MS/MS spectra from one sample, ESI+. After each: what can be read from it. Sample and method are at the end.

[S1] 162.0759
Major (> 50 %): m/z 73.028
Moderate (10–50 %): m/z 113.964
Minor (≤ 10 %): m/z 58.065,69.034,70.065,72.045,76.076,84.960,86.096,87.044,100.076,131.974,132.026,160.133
Composition C6H12NO4+; not identified further. It comes off at 46 s.

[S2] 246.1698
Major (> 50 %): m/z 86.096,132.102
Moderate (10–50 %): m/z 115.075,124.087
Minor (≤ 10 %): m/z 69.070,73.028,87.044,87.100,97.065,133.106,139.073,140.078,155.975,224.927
Main product ions: 132.102 C6H14NO2+, 86.096 C5H12N+. Composition C12H24NO4+; not identified further. It comes off at 62 s.

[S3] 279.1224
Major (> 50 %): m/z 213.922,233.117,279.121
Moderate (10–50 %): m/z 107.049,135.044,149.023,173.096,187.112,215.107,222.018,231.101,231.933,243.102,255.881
Fragment formulas: 233.117 C14H17O3+, 231.101 C14H15O3+, 149.023 C8H5O3+. Likely formula C15H18O5 ([M+H]+, ion C15H19O5+). It comes off at 69 s.

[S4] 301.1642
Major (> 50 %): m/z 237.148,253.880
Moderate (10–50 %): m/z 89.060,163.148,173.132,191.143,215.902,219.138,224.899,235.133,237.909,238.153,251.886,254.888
Main product ions: 237.148 C14H21O3+, 191.143 C13H19O+. Likely formula C15H24O6 ([M+H]+, ion C15H25O6+). It comes off at 59 s.

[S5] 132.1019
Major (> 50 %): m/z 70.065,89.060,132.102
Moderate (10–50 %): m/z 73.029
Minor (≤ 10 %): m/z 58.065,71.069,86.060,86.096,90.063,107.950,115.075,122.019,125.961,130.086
Composition C6H14NO2+; not identified further. It comes off at 46 s.

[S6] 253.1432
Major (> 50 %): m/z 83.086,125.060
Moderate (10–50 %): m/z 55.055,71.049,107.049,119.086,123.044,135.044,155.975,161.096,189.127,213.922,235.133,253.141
Likely formula C14H20O4 ([M+H]+, ion C14H21O4+). It comes off at 87 s.

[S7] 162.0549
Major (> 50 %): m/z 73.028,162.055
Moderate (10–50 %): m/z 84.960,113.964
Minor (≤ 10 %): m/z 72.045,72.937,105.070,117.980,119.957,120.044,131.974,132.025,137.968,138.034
Likely formula C9H7NO2 ([M+H]+, ion C9H8NO2+). It comes off at 74 s.
Candidates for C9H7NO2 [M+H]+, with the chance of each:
2,4-Quinolinediol, Oc1cc(O)c2ccccc2n1, p=0.10
4-iminochromen-2-one, N=C1CC(=O)Oc2ccccc21, p=0.04
other, p=0.86

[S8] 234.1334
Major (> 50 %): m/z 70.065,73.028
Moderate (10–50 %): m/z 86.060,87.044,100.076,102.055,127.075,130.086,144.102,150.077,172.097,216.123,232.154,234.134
Main product ions: 216.123 C10H18NO4+, 130.086 C6H12NO2+, 87.044 C4H7O2+, 86.060 C4H8NO+, 73.028 C3H5O2+, 70.065 C4H8N+. Likely formula C10H19NO5 ([M+H]+, ion C10H20NO5+). It comes off at 44 s.

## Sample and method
Organisms in the study include: Alternaria sp. CIGOM4, Penicillium echinulatum CONTIG4, Biatriospora sp. CIGOM2, Penicillium sp. CIGOM10
Mass spectrometer: Q Exactive Plus
This injection: material: rice culture organic extract
Dataset: CIGOM SELECTED 15 g 20210726 MASSIVE
Keywords: marine fungi, deep-sea sediments, metabolomics
Repository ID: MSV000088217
